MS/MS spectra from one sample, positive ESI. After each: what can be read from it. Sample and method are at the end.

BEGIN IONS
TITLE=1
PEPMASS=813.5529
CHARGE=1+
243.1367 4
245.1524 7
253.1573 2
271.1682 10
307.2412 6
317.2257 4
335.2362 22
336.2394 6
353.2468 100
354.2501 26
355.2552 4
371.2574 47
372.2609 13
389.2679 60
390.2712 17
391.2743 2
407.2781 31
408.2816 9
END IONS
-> Composition C48H77O10+; not identified further. Estimated probability 1.00. Eluted at 4.8 min.
Assigned peaks: 243.1367 = C16H19O2+; 245.1524 = C16H21O2+; 271.1682 = C18H23O2+; 307.2412 = C23H31+; 335.2362 = C24H31O+; 353.2468 = C24H33O2+; 371.2574 = C24H35O3+; 389.2679 = C24H37O4+; 407.2781 = C24H39O5+

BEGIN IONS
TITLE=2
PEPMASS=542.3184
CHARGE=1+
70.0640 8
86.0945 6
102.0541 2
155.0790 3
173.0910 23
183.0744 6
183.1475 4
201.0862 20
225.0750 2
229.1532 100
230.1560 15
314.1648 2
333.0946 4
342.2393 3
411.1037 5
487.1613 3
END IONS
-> C25H44N5O8+; most likely C25H43N5O8 as [M+H]+. No structure assigned. Estimated probability 0.97. Eluted at 3.4 min.
Assigned peaks: 70.0640 = C4H8N+; 86.0945 = C5H12N+; 173.0910 = C7H13N2O3+; 183.0744 = C8H11N2O3+; 201.0862 = C8H13N2O4+; 229.1532 = C11H21N2O3+

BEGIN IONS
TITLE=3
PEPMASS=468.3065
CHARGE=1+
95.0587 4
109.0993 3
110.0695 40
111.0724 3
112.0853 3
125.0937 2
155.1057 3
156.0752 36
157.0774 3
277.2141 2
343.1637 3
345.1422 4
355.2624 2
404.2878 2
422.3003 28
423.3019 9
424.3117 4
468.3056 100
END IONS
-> C24H42N3O6+; most likely C24H41N3O6 as [M+H]+. No structure assigned. Estimated probability 0.94. Eluted at 4.0 min.
Assigned peaks: 95.0587 = C5H7N2+; 109.0993 = C8H13+; 110.0695 = C5H8N3+; 112.0853 = C5H10N3+; 155.1057 = C9H15O2+; 156.0752 = C6H10N3O2+; 277.2141 = C18H29O2+ loss of C6H13N3O4; 404.2878 = C23H38N3O3+ loss of CH2O2 + H2O; 422.3003 = C23H40N3O4+ loss of CH2O2; 424.3117 = C23H42N3O4+ loss of CO2; 468.3056 = C24H42N3O6+ precursor

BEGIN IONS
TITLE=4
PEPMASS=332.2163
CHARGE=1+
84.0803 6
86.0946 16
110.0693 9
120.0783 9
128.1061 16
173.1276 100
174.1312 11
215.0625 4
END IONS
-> C15H30N3O5+; most likely C15H29N3O5 as [M+H]+. No structure assigned. Likely class: Carboxylic acids and derivatives. Estimated probability 0.97. Eluted at 2.9 min.
Assigned peaks: 84.0803 = C5H10N+; 86.0946 = C5H12N+; 110.0693 = C5H8N3+; 128.1061 = C7H14NO+; 173.1276 = C8H17N2O2+ loss of C7H13NO3

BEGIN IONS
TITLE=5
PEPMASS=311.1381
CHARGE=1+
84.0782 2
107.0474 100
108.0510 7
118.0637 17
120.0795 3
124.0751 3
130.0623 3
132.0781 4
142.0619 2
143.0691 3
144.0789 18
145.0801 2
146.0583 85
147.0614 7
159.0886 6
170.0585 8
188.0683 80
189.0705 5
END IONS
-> C18H18N2O3, [M+H]+: O=C(O)C(Cc1c[nH]c2ccccc12)NCc1ccccc1O or an isomer (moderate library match). Eluted at 3.4 min.
Assigned peaks: 107.0474 = C7H7O+; 118.0637 = C8H8N+ loss of C10H11NO3; 144.0789 = C10H10N+ loss of C8H9NO3; 146.0583 = C9H8NO+ loss of C9H11NO2; 170.0585 = C11H8NO+ loss of C7H11NO2; 188.0683 = C11H10NO2+ loss of C7H9NO

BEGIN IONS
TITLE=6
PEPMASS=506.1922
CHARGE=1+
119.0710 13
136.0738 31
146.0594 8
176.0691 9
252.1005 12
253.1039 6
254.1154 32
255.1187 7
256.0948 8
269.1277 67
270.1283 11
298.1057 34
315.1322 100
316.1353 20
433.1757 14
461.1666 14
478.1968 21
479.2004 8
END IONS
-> C27H28N3O7+; most likely C27H27N3O7 as [M+H]+. No structure assigned. Estimated probability 0.99. Eluted at 2.7 min.
Candidates for C27H27N3O7 [M+H]+, with the chance of each: NC1Cc2ccc(O)c(c2)Oc2ccc(cc2)CC(C(=O)O)NC(=O)C(Cc2ccc(O)cc2)NC1=O (in silico) (14%); NC1Cc2ccc(cc2)Oc2cc(ccc2O)CC(C(=O)O)N=C(O)C(Cc2ccc(O)cc2)N=C1O (in silico) (3%); something else (83%)
Assigned peaks: 119.0710 = C8H9N+•; 136.0738 = C8H10NO+; 146.0594 = C9H8NO+; 176.0691 = C10H10NO2+; 252.1005 = C16H14NO2+; 254.1154 = C16H16NO2+; 256.0948 = C15H14NO3+; 269.1277 = C16H17N2O2+; 298.1057 = C17H16NO4+; 315.1322 = C17H19N2O4+ loss of C10H9NO3; 461.1666 = C26H25N2O6+ loss of CH3NO

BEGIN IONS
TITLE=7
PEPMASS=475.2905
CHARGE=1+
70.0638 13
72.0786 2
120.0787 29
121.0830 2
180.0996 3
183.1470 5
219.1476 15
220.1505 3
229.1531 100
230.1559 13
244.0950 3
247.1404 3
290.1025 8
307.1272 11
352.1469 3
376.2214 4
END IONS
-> C25H39N4O5+; most likely C25H38N4O5 as [M+H]+. No structure assigned. Estimated probability 0.98. Eluted at 3.6 min.
Candidates for C25H38N4O5 [M+H]+, with the chance of each: CCC(C)C(NC(=O)C1CCCN1C(=O)C(Cc1ccccc1)NC(=O)C(N)C(C)C)C(=O)O (in silico) (12%); CC(C)CC(NC(=O)C1CCCN1C(=O)C(Cc1ccccc1)NC(=O)C(N)C(C)C)C(=O)O (in silico) (5%); something else (83%)
Assigned peaks: 70.0638 = C4H8N+; 120.0787 = C8H10N+; 183.1470 = C10H19N2O+; 219.1476 = C13H19N2O+; 229.1531 = C11H21N2O3+; 307.1272 = C15H19N2O5+ loss of C10H20N2

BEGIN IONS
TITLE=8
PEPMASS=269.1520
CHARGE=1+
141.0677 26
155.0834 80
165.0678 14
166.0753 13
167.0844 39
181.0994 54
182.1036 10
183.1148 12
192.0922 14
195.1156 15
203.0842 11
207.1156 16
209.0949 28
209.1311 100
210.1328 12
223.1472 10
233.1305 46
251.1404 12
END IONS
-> Composition C18H21O2+; not identified further. Estimated probability 0.98. Eluted at 4.4 min.
Assigned peaks: 141.0677 = C11H9+ loss of C7H12O2; 155.0834 = C12H11+ loss of C6H10O2; 165.0678 = C13H9+ loss of C5H12O2; 166.0753 = C13H10+•; 167.0844 = C13H11+ loss of C5H10O2; 181.0994 = C14H13+ loss of C4H8O2; 183.1148 = C14H15+ loss of C4H6O2; 192.0922 = C15H12+•; 195.1156 = C15H15+ loss of C3H6O2; 203.0842 = C16H11+ loss of C2H10O2; 207.1156 = C16H15+ loss of C2H6O2; 209.0949 = C15H13O+ loss of C3H8O; 209.1311 = C16H17+ loss of C2H4O2; 223.1472 = C17H19+ loss of CH2O2; 233.1305 = C18H17+ loss of 2 H2O; 251.1404 = C18H19O+ loss of H2O

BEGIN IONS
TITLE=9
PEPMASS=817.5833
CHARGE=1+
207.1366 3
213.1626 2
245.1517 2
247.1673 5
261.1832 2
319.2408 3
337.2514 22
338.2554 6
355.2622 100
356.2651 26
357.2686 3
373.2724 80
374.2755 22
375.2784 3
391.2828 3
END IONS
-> Composition C48H81O10+; not identified further. Estimated probability 1.00. Eluted at 4.3 min.
Candidates for C24H40O5 [2M+H]+, with the chance of each: cholic acid, CC(CCC(=O)O)C1CCC2C3C(O)CC4CC(O)CCC4(C)C3CC(O)C12C (30%); something else (70%)
Assigned peaks: 247.1673 = C16H23O2+; 337.2514 = C24H33O+; 355.2622 = C24H35O2+; 373.2724 = C24H37O3+

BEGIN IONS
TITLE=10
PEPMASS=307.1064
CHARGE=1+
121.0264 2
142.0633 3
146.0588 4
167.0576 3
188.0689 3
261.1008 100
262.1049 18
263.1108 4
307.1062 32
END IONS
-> C18H15N2O3+; most likely C18H14N2O3 as [M+H]+. No structure assigned. Estimated probability 0.93. Eluted at 3.3 min.
Assigned peaks: 146.0588 = C9H8NO+ loss of C9H7NO2; 261.1008 = C17H13N2O+ loss of CH2O2; 307.1062 = C18H15N2O3+ precursor

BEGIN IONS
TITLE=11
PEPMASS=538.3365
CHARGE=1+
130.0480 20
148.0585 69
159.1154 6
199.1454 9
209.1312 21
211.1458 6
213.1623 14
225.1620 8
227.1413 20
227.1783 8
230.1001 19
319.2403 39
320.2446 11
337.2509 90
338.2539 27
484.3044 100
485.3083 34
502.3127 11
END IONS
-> [M+H]+ of Glu-CA (C29H47NO8); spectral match. CC(CCC(=O)NC(CCC(=O)O)C(=O)O)C1CCC2C3C(O)CC4CC(O)CCC4(C)C3CC(O)C12C. Eluted at 4.7 min.
Assigned peaks: 130.0480 = C5H8NO3+; 148.0585 = C5H10NO4+; 159.1154 = C12H15+; 199.1454 = C15H19+; 209.1312 = C16H17+; 211.1458 = C16H19+; 213.1623 = C16H21+; 225.1620 = C17H21+; 227.1413 = C16H19O+; 227.1783 = C17H23+; 230.1001 = C10H16NO5+; 484.3044 = C29H42NO5+ loss of 3 H2O; 502.3127 = C29H44NO6+ loss of 2 H2O

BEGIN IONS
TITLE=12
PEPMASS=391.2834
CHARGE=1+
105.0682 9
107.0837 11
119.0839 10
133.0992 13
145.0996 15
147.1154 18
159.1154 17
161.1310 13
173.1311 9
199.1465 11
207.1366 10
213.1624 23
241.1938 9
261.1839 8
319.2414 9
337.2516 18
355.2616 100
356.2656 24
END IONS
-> Composition C24H39O4+; not identified further. Estimated probability 1.00. Eluted at 4.5 min.
Assigned peaks: 105.0682 = C8H9+; 107.0837 = C8H11+; 119.0839 = C9H11+; 133.0992 = C10H13+; 145.0996 = C11H13+; 147.1154 = C11H15+; 159.1154 = C12H15+; 161.1310 = C12H17+; 173.1311 = C13H17+; 199.1465 = C15H19+ loss of C9H20O4; 207.1366 = C13H19O2+ loss of C11H20O2; 213.1624 = C16H21+ loss of C8H18O4; 241.1938 = C18H25+ loss of C6H14O4; 261.1839 = C17H25O2+ loss of C7H14O2; 319.2414 = C24H31+ loss of H8O4; 337.2516 = C24H33O+ loss of 3 H2O; 355.2616 = C24H35O2+ loss of 2 H2O

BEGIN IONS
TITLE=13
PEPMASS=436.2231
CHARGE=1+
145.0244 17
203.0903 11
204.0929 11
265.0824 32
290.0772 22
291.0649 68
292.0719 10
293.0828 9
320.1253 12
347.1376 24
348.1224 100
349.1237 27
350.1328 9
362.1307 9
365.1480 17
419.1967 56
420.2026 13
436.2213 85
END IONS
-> C25H30N3O4+; most likely C25H29N3O4 as [M+H]+. No structure assigned. Estimated probability 0.95. Eluted at 3.1 min.
Candidates for C25H29N3O4 [M+H]+, with the chance of each: Cadabicine, O=C1C=Cc2ccc(O)c(c2)Oc2ccc(cc2)C=CC(=O)NCCCNCCCCN1 (28%); O=C1C=Cc2ccc(cc2)Oc2cc(ccc2O)C=CC(=O)NCCCNCCCCN1 (in silico) (8%); something else (64%)
Assigned peaks: 204.0929 = C16H12+•; 265.0824 = C17H13O3+ loss of C8H17N3O; 290.0772 = C18H12NO3+ loss of C7H18N2O; 292.0719 = C18H12O4+•; 320.1253 = C20H18NO3+ loss of C5H12N2O; 347.1376 = C21H19N2O3+ loss of C4H11NO; 348.1224 = C21H18NO4+ loss of C4H12N2; 350.1328 = C21H20NO4+ loss of C4H10N2; 365.1480 = C21H21N2O4+ loss of C4H9N; 436.2213 = C25H30N3O4+ precursor

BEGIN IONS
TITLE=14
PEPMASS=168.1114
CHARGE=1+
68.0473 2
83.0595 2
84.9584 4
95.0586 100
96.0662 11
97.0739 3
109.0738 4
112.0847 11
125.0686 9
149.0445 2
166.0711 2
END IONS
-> C8H14N3O+; most likely C8H13N3O as [M+H]+. No structure assigned. Estimated probability 0.90. Eluted at 0.3 min.
Assigned peaks: 95.0586 = C5H7N2+ loss of C3H7NO; 112.0847 = C5H10N3+ loss of C3H4O; 125.0686 = C6H9N2O+ loss of C2H5N

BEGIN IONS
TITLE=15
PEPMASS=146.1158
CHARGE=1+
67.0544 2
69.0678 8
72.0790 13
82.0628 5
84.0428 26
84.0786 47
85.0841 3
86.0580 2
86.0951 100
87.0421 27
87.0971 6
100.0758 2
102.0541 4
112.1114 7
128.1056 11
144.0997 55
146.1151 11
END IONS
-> Composition C7H16NO2+; not identified further. Estimated probability 0.99. Eluted at 0.3 min.
Assigned peaks: 72.0790 = C4H10N+ loss of C3H6O2; 84.0428 = C4H6NO+ loss of C3H10O; 86.0951 = C5H12N+ loss of C2H4O2; 87.0421 = C4H7O2+ loss of C3H9N; 128.1056 = C7H14NO+ loss of H2O; 146.1151 = C7H16NO2+ precursor

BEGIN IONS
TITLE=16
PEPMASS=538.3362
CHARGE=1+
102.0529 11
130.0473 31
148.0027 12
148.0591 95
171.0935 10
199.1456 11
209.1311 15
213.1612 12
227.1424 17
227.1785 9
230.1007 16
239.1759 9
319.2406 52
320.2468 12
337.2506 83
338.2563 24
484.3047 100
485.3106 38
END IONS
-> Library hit: Glu-CA; C29H47NO8; [M+H]+; CC(CCC(=O)NC(CCC(=O)O)C(=O)O)C1CCC2C3C(O)CC4CC(O)CCC4(C)C3CC(O)C12C. Eluted at 4.1 min.
Assigned peaks: 102.0529 = C4H8NO2+; 148.0591 = C5H10NO4+; 199.1456 = C15H19+; 209.1311 = C16H17+; 213.1612 = C16H21+; 227.1424 = C16H19O+; 227.1785 = C17H23+; 230.1007 = C10H16NO5+; 484.3047 = C29H42NO5+ loss of 3 H2O

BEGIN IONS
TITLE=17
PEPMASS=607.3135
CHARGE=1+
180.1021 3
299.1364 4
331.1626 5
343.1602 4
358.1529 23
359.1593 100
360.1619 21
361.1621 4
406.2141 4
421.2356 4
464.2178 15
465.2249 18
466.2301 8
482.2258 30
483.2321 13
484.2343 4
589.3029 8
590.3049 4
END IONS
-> C33H43N4O7+; most likely C33H42N4O7 as [M+H]+. No structure assigned. Likely class: Tetrapyrroles and derivatives. Estimated probability 0.92. Eluted at 3.9 min.
Assigned peaks: 331.1626 = C18H23N2O4+; 358.1529 = C22H20N3O2+; 464.2178 = C31H30NO3+ loss of C2H13N3O4; 465.2249 = C28H33O6+ loss of C5H10N4O

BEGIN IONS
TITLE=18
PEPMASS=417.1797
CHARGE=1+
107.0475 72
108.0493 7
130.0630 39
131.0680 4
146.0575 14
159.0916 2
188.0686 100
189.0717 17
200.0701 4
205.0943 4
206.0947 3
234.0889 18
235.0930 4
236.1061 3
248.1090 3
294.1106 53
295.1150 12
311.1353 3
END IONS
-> C25H25N2O4+; most likely C25H24N2O4 as [M+H]+. No structure assigned. Estimated probability 0.99. Eluted at 3.8 min.
Assigned peaks: 107.0475 = C7H7O+; 130.0630 = C9H8N+; 146.0575 = C9H8NO+; 188.0686 = C11H10NO2+; 200.0701 = C12H10NO2+; 205.0943 = C11H13N2O2+; 234.0889 = C16H12NO+ loss of C9H13NO3; 294.1106 = C18H16NO3+ loss of C7H9NO

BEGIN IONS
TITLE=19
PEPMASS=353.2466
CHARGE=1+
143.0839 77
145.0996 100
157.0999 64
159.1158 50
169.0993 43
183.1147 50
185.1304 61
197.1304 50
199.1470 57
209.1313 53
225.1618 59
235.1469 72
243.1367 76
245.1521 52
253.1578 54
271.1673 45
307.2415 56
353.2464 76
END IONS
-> Composition C24H33O2+; not identified further. Possibly formed in the source. Estimated probability 1.00. Eluted at 4.9 min.
Assigned peaks: 143.0839 = C11H11+; 145.0996 = C11H13+; 157.0999 = C12H13+ loss of C12H20O2; 159.1158 = C12H15+ loss of C12H18O2; 169.0993 = C13H13+ loss of C11H20O2; 183.1147 = C14H15+ loss of C10H18O2; 185.1304 = C14H17+ loss of C10H16O2; 197.1304 = C15H17+ loss of C9H16O2; 199.1470 = C15H19+ loss of C9H14O2; 209.1313 = C16H17+ loss of C8H16O2; 225.1618 = C17H21+ loss of C7H12O2; 235.1469 = C18H19+ loss of C6H14O2; 243.1367 = C16H19O2+ loss of C8H14; 245.1521 = C16H21O2+ loss of C8H12; 253.1578 = C18H21O+ loss of C6H12O; 271.1673 = C18H23O2+ loss of C6H10; 307.2415 = C23H31+ loss of CH2O2; 353.2464 = C24H33O2+ precursor

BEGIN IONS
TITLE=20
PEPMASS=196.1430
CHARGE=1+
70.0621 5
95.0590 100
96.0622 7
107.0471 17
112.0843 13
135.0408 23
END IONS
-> C10H18N3O+; most likely C10H17N3O as [M+H]+. No structure assigned. Estimated probability 0.98. Eluted at 0.7 min.
Assigned peaks: 95.0590 = C5H7N2+ loss of C5H11NO

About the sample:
Sample origin: Homo sapiens
Instrument: maXis
Preparation in this study: Feces extracted in 50% MeOH with sulfamethazine, diluted 10x, C18 reversed-phase UHPLC on a Bruker maXis Impact QTOF.
Clinical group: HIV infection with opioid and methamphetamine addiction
Material: feces
Treatment: no buffer
Method: C18 RP-UHPLC, Bruker maXis Impact
Extract: 50% methanol
Title: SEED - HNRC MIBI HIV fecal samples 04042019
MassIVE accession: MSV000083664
